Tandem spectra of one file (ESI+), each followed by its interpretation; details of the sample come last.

Spectrum(spectrum="F1", pepmass=332.1406, charge="1+", Mz=[64.9044, 83.0854, 86.0499, 128.9537, 144.1225, 161.1513, 245.1087, 268.1430, 268.8691, 288.1505, 314.1290, 319.0101, 332.1405], intensity=[1.9, 2.7, 2.2, 5.1, 2.3, 2.8, 9.3, 3.0, 2.9, 19.2, 3.8, 2.4, 100.0], ion=["", "C6H11+", "", "", "", "", "C14H14FN2O+ (C3H5NO2 lost)", "", "", "C16H19FN3O+ (CO2 lost)", "", "", "precursor"])
Interpretation: Ion C17H19FN3O3+, likely [M+H]+ of C17H18FN3O3; structure open. Likely class: Quinolines and derivatives. (p = 1.00). RT = 264 s

Spectrum(spectrum="F2", pepmass=370.2952, charge="1+", Mz=[60.0812, 69.0702, 85.0285, 86.0318, 90.9767, 111.1168, 135.1171, 139.1120, 144.1020, 191.1797, 209.1900, 311.2211, 370.2951], intensity=[9.9, 5.0, 100.0, 2.7, 7.1, 2.0, 2.7, 2.1, 2.6, 2.4, 5.1, 11.5, 42.5], ion=["C3H10N+", "C5H9+", "C4H5O2+", "", "", "", "", "", "", "", "C14H25O+", "C18H31O4+ (C3H9N lost)", "precursor"])
Interpretation: Fragments are those of a acylcarnitine. Mass fits CAR 14:1, C21H39NO4, as [M+H]+. RT = 280 s

Spectrum(spectrum="F3", pepmass=332.1404, charge="1+", Mz=[81.0700, 88.0335, 95.0855, 128.9539, 149.0594, 149.1326, 193.7739, 245.1086, 288.1511, 332.1404], intensity=[5.8, 3.3, 4.4, 10.3, 4.8, 4.3, 4.1, 7.6, 22.3, 100.0], ion=["C6H9+", "", "C7H11+", "", "C9H9O2+", "C11H17+", "", "C14H14FN2O+ (C3H5NO2 lost)", "C16H19FN3O+ (CO2 lost)", "precursor"])
Interpretation: Ion C17H19FN3O3+, likely [M+H]+ of C17H18FN3O3; structure open. Likely class: Quinolines and derivatives. (p = 0.94). RT = 297 s

Spectrum(spectrum="F4", pepmass=332.1403, charge="1+", Mz=[57.0703, 62.0829, 80.9481, 88.0757, 89.0791, 91.8906, 106.0862, 128.9536, 134.0194, 135.0031, 137.8256, 149.0599, 150.0631, 245.1086, 288.1513, 296.2304, 313.3305, 325.9672, 332.1404], intensity=[5.2, 3.1, 4.8, 16.1, 4.4, 3.8, 9.8, 16.6, 5.4, 5.4, 3.5, 16.4, 6.2, 7.1, 18.5, 4.7, 9.1, 4.5, 100.0], ion=["C4H9+", "", "", "C4H10NO+", "", "", "C4H12NO2+", "", "", "", "", "C9H9O2+", "", "C14H14FN2O+ (C3H5NO2 lost)", "C16H19FN3O+ (CO2 lost)", "", "", "", "precursor"])
Interpretation: Ion C17H19FN3O3+, likely [M+H]+ of C17H18FN3O3; structure open. Likely class: Quinolines and derivatives. (p = 0.99). RT = 309 s

Spectrum(spectrum="F5", pepmass=332.1404, charge="1+", Mz=[53.9987, 59.8942, 77.0813, 85.1013, 128.9536, 149.0598, 167.0617, 179.1084, 200.1474, 245.1087, 288.1507, 294.1716, 302.8982, 314.1291, 332.1405], intensity=[3.7, 4.0, 5.3, 6.6, 15.5, 16.3, 5.4, 4.8, 4.8, 7.2, 20.8, 5.3, 5.0, 5.6, 100.0], ion=["", "", "", "C6H13+", "", "C9H9O2+", "C8H8FN2O+", "", "", "C14H14FN2O+ (C3H5NO2 lost)", "C16H19FN3O+ (CO2 lost)", "", "", "", "precursor"])
Interpretation: Ion C17H19FN3O3+, likely [M+H]+ of C17H18FN3O3; structure open. Likely class: Quinolines and derivatives. (p = 0.99). RT = 336 s

Spectrum(spectrum="F6", pepmass=132.1021, charge="1+", Mz=[62.9294, 69.0702, 86.0964, 87.0998, 88.0042, 89.0019, 97.0095, 98.0072, 115.9641, 117.9596, 121.9663, 132.1020], intensity=[3.4, 3.6, 100.0, 5.2, 26.9, 11.1, 7.4, 3.9, 5.6, 2.6, 2.3, 3.4], ion=["", "", "C5H12N+ (CH2O2 lost)", "", "", "", "", "", "", "", "", "precursor"])
Interpretation: Ion C6H14NO2+, likely [M+H]+ of C6H13NO2; structure open. Likely class: Carboxylic acids and derivatives. (p = 1.00). RT = 376 s.
Ranked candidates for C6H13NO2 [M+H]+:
- Leucine, CC(C)CC(N)C(=O)O 0.13
- Isoleucine, CCC(C)C(N)C(=O)O 0.06
- Norleucine, CCCCC(N)C(=O)O 0.04
- none of these 0.77

Spectrum(spectrum="F7", pepmass=526.4327, charge="1+", Mz=[55.9137, 57.0704, 59.0496, 70.0324, 71.0857, 80.0232, 81.9919, 89.0597, 90.0629, 90.9767, 93.0516, 117.8992, 121.1128, 133.0861, 165.0220, 177.1123, 225.2786, 233.9303, 306.3307, 314.0105, 327.2014, 328.2037, 335.7594, 381.8888, 412.3549], intensity=[4.5, 5.4, 6.5, 5.1, 5.8, 4.5, 5.2, 100.0, 5.3, 15.6, 5.2, 5.3, 5.3, 57.8, 5.4, 13.5, 6.2, 6.5, 5.4, 5.5, 32.7, 6.5, 5.6, 6.3, 5.9], ion=["", "C4H9+", "C3H7O+", "", "C5H11+", "", "", "", "", "", "", "", "", "", "", "", "", "", "", "", "C14H31O8+", "", "", "", ""])
Interpretation: Ion C27H60NO8+, likely [M+NH4]+ of C27H56O8; structure open. Likely class: Organooxygen compounds. (p = 0.92). RT = 386 s.
Ranked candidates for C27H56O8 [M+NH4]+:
- CCCCCCCCCCCCCOCCOCCOCCOCCOCCOCCOCCO 0.30
- CC(C)CCCCCCCCCCOCCOCCOCCOCCOCCOCCOCCO 0.07
- CCCCCCCCCCCC(C)OCCOCCOCCOCCOCCOCCOCCO (in silico) 0.04
- none of these 0.59

Spectrum(spectrum="F8", pepmass=394.3525, charge="1+", Mz=[57.0703, 71.0857, 89.0597, 90.0631, 90.9767, 91.8923, 107.0703, 133.0861, 151.0966, 155.0101, 177.1126, 195.1230, 196.1270, 263.3264, 269.1902, 289.3378, 365.9070, 386.1321, 387.0152, 394.3470], intensity=[3.9, 3.3, 83.4, 2.7, 7.2, 2.5, 6.3, 43.4, 7.3, 2.3, 4.0, 100.0, 9.8, 2.6, 2.5, 2.6, 2.5, 2.1, 2.1, 4.2], ion=["", "", "", "", "", "", "C4H11O3+", "", "C6H15O4+", "", "", "C8H19O5+", "", "", "", "", "", "", "", ""])
Interpretation: Ion C21H48NO5+, likely [M+NH4]+ of C21H44O5; structure open. Likely class: Organooxygen compounds. (p = 0.98). RT = 388 s.
Ranked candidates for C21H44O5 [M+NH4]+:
- 2-[2-[2-(2-tridecoxyethoxy)ethoxy]ethoxy]ethanol, CCCCCCCCCCCCCOCCOCCOCCOCCO 0.13
- 2-[2-[2-(2-tridecan-7-yloxyethoxy)ethoxy]ethoxy]ethanol, CCCCCCC(CCCCCC)OCCOCCOCCOCCO 0.06
- CCCCCCCCCCCC(C)OCCOCCOCCOCCO (in silico) 0.04
- none of these 0.77

Spectrum(spectrum="F9", pepmass=132.1022, charge="1+", Mz=[62.9294, 69.0701, 86.0965, 87.0998, 88.0043, 89.0020, 90.0008, 97.0096, 98.0073, 115.9642, 117.9596, 121.9662, 132.1021], intensity=[3.3, 3.7, 100.0, 5.3, 36.7, 19.5, 3.0, 12.0, 6.1, 10.5, 3.8, 2.8, 3.1], ion=["", "", "C5H12N+ (CH2O2 lost)", "", "", "", "", "", "", "", "", "", "precursor"])
Interpretation: Ion C6H14NO2+, likely [M+H]+ of C6H13NO2; structure open. Likely class: Carboxylic acids and derivatives. (p = 0.99). RT = 393 s.
Ranked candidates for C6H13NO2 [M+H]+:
- Leucine, CC(C)CC(N)C(=O)O 0.13
- Isoleucine, CCC(C)C(N)C(=O)O 0.06
- Norleucine, CCCCC(N)C(=O)O 0.04
- none of these 0.77

Spectrum(spectrum="F10", pepmass=350.3264, charge="1+", Mz=[57.0704, 59.0386, 89.0597, 90.0631, 90.9766, 91.8911, 98.9838, 107.0703, 109.1011, 133.0860, 133.9823, 144.8449, 151.0966, 152.0999, 240.0558, 246.7200, 248.2968, 263.2078, 273.0540, 277.0415, 333.3002], intensity=[5.9, 3.4, 76.3, 5.5, 25.3, 5.5, 4.7, 5.0, 4.6, 14.0, 4.0, 3.4, 100.0, 8.3, 3.8, 3.8, 3.8, 4.3, 4.5, 3.9, 5.0], ion=["C4H9+", "", "", "", "", "", "", "C4H11O3+", "C8H13+", "", "", "", "C6H15O4+", "", "", "", "", "", "", "", "C19H41O4+ (NH3 lost)"])
Interpretation: Ion C19H44NO4+, likely [M+NH4]+ of C19H40O4; structure open. (p = 0.93). RT = 394 s.
Ranked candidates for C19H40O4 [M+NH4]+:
- 2-[2-(2-tridecoxyethoxy)ethoxy]ethanol, CCCCCCCCCCCCCOCCOCCOCCO 0.50
- 2-[2-(2-tridecan-2-yloxyethoxy)ethoxy]ethanol, CCCCCCCCCCCC(C)OCCOCCOCCO 0.09
- none of these 0.41

Spectrum(spectrum="F11", pepmass=394.3525, charge="1+", Mz=[63.9719, 67.9445, 71.0859, 74.0842, 86.0965, 89.0597, 90.0632, 90.9766, 91.9598, 105.1330, 107.0701, 132.1023, 133.0861, 149.0235, 150.0529, 151.0966, 177.1122, 184.8887, 187.8827, 195.1230, 196.1266, 225.8902, 246.2753], intensity=[3.2, 3.2, 3.3, 3.4, 24.3, 83.5, 3.3, 10.5, 3.4, 2.8, 4.7, 18.9, 43.2, 3.2, 3.0, 8.9, 7.9, 3.2, 3.3, 100.0, 6.9, 3.1, 3.5], ion=["", "", "", "", "", "", "", "", "", "", "C4H11O3+", "", "", "", "", "C6H15O4+", "", "", "", "C8H19O5+", "", "", ""])
Interpretation: Composition C21H48NO5+; not identified further. Likely class: Organooxygen compounds. (p = 1.00). RT = 398 s

Spectrum(spectrum="F12", pepmass=331.2843, charge="1+", Mz=[57.0704, 67.0546, 69.0701, 71.0859, 81.0701, 83.0857, 85.1012, 86.0334, 89.0599, 95.0856, 105.0703, 109.1015, 119.0859, 121.1016, 123.0814, 123.1173, 124.1208, 128.9538, 133.1016, 147.1173, 149.0599, 151.0967, 175.1487, 176.1014, 238.1119, 288.1512, 295.2267, 313.2732], intensity=[61.4, 21.6, 36.7, 41.3, 69.8, 41.2, 37.2, 22.6, 39.7, 100.0, 33.7, 60.4, 47.8, 46.1, 21.4, 25.5, 22.1, 61.0, 45.5, 41.9, 32.3, 30.9, 44.0, 21.8, 22.3, 63.8, 26.9, 42.1], ion=["C4H9+", "C5H7+", "C5H9+", "C5H11+", "C6H9+", "C6H11+", "C6H13+", "", "", "C7H11+", "C8H9+", "C8H13+", "C9H11+", "C9H13+", "C8H11O+", "C9H15+", "", "", "C10H13+", "C11H15+", "", "C6H15O4+", "C13H19+", "", "", "", "", "C19H37O3+ (H2O lost)"])
Interpretation: Ion C19H39O4+, likely [M+H]+ of C19H38O4; structure open. (p = 0.99). RT = 400 s

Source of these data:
Species: Homo sapiens
Instrument: Q Exactive
Preparation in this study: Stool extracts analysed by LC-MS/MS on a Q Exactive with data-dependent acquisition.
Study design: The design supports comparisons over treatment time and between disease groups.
Sample metadata: material: feces; time: week 2; clinical group: Crohn's disease
Study: Untargeted Metabolomics Samples UCSD
Accession: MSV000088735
